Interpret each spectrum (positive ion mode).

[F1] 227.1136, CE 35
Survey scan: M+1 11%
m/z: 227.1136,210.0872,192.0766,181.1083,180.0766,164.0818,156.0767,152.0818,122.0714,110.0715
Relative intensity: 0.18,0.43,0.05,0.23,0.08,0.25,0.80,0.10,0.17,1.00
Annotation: C9H14N4O3, seen as [M+H]+. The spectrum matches Carnosine, NCCC(=O)NC(Cc1cnc[nH]1)C(=O)O (MSI level 2). tR 600 s.
Assigned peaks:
  110.0715: C5H8N3+ histidine immonium
  122.0714: C6H8N3+
  152.0818: C7H10N3O+ loss of C2H5NO2
  156.0767: C6H10N3O2+ (*NC(Cc1cnc[nH]1)C(=O)O)
  164.0818: C8H10N3O+ loss of CH5NO2
  180.0766: C8H10N3O2+ loss of CH5NO
  181.1083: C8H13N4O+ loss of CH2O2
  192.0766: C9H10N3O2+ loss of H2O + NH3
  210.0872: C9H12N3O3+ loss of NH3
  227.1136: precursor

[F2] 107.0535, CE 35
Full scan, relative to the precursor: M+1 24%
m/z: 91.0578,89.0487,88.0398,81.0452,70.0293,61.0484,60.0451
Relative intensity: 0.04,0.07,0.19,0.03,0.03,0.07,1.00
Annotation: Unassigned. tR 601 s.

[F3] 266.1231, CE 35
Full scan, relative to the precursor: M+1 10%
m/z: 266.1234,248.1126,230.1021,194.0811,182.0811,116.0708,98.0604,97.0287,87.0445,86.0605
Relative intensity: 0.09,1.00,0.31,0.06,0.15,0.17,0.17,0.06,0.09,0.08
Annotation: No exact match. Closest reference: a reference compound, O=CC(NCC(O)CO)C(O)C(O)C(O)CO ([M+H]+ 254.1234), shifted by +12.0000 (+C). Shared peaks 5, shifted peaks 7. So [M+H]+ of C10H19NO7. The formula is firmer than the structure. tR 602 s.
Assigned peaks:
  86.0605: C4H8NO+
  97.0287: C5H5O2+
  98.0604: C5H8NO+
  116.0708: C5H10NO2+
  182.0811: C9H12NO3+ loss of CH8O4
  194.0811: C10H12NO3+ loss of H8O4
  230.1021: C10H16NO5+ loss of 2 H2O
  248.1126: C10H18NO6+ loss of H2O
  266.1234: precursor

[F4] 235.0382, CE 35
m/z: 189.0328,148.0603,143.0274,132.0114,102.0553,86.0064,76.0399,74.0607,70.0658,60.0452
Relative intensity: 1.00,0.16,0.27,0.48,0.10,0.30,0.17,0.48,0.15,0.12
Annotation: Likely formula C7H10N2O5S ([M+H]+, ion C7H11N2O5S+). tR 603 s.
Structure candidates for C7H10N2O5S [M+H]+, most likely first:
  O=C(O)CNC(=O)C1CSC(C(=O)O)N1 (in silico): 13%
  O=C1NC(C(=O)NC(CO)C(=O)O)CS1: 4%
  other: 83%
Assigned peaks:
  60.0452: C2H6NO+
  70.0658: C4H8N+
  74.0607: C3H8NO+
  76.0399: C2H6NO2+
  86.0064: C3H4NS+
  102.0553: C4H8NO2+
  132.0114: C4H6NO2S+
  143.0274: C5H7N2OS+ loss of C2H4O4
  148.0603: C5H10NO4+ loss of C2HNOS
  189.0328: C6H9N2O3S+ loss of CH2O2

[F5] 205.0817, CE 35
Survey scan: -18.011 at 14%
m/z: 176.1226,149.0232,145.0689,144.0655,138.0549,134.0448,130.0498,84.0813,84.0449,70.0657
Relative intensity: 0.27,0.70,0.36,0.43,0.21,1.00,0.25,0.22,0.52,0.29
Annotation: Likely formula C7H12N2O5 ([M+H]+, ion C7H13N2O5+). tR 603 s.
Assigned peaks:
  70.0657: C4H8N+
  84.0449: C4H6NO+
  84.0813: C5H10N+
  130.0498: C5H8NO3+ loss of C2H5NO2
  134.0448: C4H8NO4+ loss of C3H5NO
  144.0655: C6H10NO3+ loss of CH3NO2

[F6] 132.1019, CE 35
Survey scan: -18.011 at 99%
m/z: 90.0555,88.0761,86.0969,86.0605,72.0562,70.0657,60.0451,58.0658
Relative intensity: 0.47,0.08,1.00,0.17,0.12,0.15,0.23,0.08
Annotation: Likely formula C6H13NO2 ([M+H]+, ion C6H14NO2+). Class: Carboxylic acids and derivatives. tR 603 s.
Structure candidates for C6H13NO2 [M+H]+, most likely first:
  Leucine, CC(C)CC(N)C(=O)O: 38%
  Isoleucine, CCC(C)C(N)C(=O)O: 6%
  other: 56%
Assigned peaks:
  58.0658: C3H8N+ loss of C3H6O2
  60.0451: C2H6NO+ loss of C4H8O
  70.0657: C4H8N+ loss of C2H6O2
  86.0605: C4H8NO+ loss of C2H6O
  86.0969: C5H12N+ loss of CH2O2
  88.0761: C4H10NO+ loss of C2H4O
  90.0555: C3H8NO2+ loss of C3H6

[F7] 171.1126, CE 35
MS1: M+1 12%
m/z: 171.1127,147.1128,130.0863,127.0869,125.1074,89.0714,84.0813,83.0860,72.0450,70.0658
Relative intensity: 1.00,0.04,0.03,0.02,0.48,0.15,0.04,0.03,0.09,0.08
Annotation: The ion is C8H15N2O2+. Class: Carboxylic acids and derivatives. tR 604 s.
Assigned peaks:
  70.0658: C4H8N+
  72.0450: C3H6NO+ loss of C5H9NO
  83.0860: C6H11+ loss of C2H4N2O2
  84.0813: C5H10N+ loss of C3H5NO2
  89.0714: C3H9N2O+ loss of C5H6O
  125.1074: C7H13N2+ loss of CH2O2
  127.0869: C6H11N2O+ loss of C2H4O
  130.0863: C6H12NO2+ loss of C2H3N
  171.1127: precursor

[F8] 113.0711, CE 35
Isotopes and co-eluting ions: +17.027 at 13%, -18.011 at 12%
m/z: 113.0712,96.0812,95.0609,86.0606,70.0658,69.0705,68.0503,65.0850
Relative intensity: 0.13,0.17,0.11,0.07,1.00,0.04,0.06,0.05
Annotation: The ion is C5H9N2O+. May be an in-source fragment. tR 604 s.
Assigned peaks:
  68.0503: C4H6N+ loss of CH3NO
  70.0658: C4H8N+ loss of HNCO
  86.0606: C4H8NO+ loss of HCN
  95.0609: C5H7N2+ loss of H2O
  113.0712: precursor

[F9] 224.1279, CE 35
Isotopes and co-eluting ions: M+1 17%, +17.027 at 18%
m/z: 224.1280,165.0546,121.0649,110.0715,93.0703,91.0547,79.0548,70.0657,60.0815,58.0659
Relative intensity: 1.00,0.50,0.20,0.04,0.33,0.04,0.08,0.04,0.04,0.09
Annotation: The ion is C12H18NO3+. tR 604 s.
Structure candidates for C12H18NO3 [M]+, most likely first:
  tyrosine betaine, C[N+](C)(C)C(Cc1ccc(O)cc1)C(=O)O: 10%
  C[N+](C)(C)CC(OC(=O)O)c1ccccc1 (in silico): 5%
  other: 85%
Assigned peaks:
  58.0659: C3H8N+
  60.0815: C3H10N+
  70.0657: C4H8N+
  79.0548: C6H7+
  91.0547: C7H7+
  93.0703: C7H9+
  121.0649: C8H9O+
  165.0546: C9H9O3+ loss of C3H9N
  224.1280: precursor

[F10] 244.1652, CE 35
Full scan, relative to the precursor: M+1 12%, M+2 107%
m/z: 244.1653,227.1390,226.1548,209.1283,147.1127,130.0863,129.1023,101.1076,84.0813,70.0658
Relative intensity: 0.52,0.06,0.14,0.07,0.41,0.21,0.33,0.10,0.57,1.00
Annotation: [M+H]+ of C11H21N3O3. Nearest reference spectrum Lysylproline, NCCCCC(N)C(=O)N1CCCC1C(=O)O; the fit is partial, so an isomer is as likely. tR 604 s.
Assigned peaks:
  70.0658: C4H8N+
  84.0813: C5H10N+
  101.1076: C5H13N2+
  129.1023: C6H13N2O+
  130.0863: C6H12NO2+
  147.1127: C6H15N2O2+ loss of C5H7NO
  209.1283: C11H17N2O2+ loss of H2O + NH3
  226.1548: C11H20N3O2+ loss of H2O
  227.1390: C11H19N2O3+ loss of NH3
  244.1653: precursor

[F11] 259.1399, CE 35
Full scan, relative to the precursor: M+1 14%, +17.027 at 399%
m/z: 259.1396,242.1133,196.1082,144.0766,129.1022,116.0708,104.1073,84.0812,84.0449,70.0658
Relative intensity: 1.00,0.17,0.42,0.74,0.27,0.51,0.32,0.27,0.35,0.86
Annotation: The ion is C10H19N4O4+. Class: Carboxylic acids and derivatives. tR 604 s.
Assigned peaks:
  70.0658: C4H8N+
  84.0449: C4H6NO+
  84.0812: C5H10N+
  104.1073: C5H14NO+
  116.0708: C5H10NO2+
  129.1022: C6H13N2O+
  144.0766: C5H10N3O2+
  196.1082: C9H14N3O2+ loss of CH5NO2
  242.1133: C10H16N3O4+ loss of NH3
  259.1396: precursor

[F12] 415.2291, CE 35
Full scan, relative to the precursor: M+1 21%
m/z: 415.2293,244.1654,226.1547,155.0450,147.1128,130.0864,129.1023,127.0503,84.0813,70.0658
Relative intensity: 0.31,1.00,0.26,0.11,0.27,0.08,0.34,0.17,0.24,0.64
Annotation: Likely formula C17H30N6O6 ([M+H]+, ion C17H31N6O6+). Class: Polypeptides. tR 606 s.
Structure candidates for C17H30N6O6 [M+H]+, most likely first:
  NCCCCC(NC(=O)C1CCCN1C(=O)C(CC(N)=O)NC(=O)CN)C(=O)O (in silico): 11%
  other: 89%
Assigned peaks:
  70.0658: C4H8N+
  84.0813: C5H10N+
  127.0503: C5H7N2O2+
  129.1023: C6H13N2O+
  130.0864: C6H12NO2+
  147.1128: C6H15N2O2+
  155.0450: C6H7N2O3+
  226.1547: C11H20N3O2+
  244.1654: C11H22N3O3+
  415.2293: precursor

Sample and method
Source: Bacteroides thetaiotaomicron
Mass spectrometer: Thermo Q-Exactive HF
Treatment: 13C-labelled inulin tracer
Time: 24 h
Method: HILIC-HRMS
Material: microbial cells
Strain: ATCC 29148
Data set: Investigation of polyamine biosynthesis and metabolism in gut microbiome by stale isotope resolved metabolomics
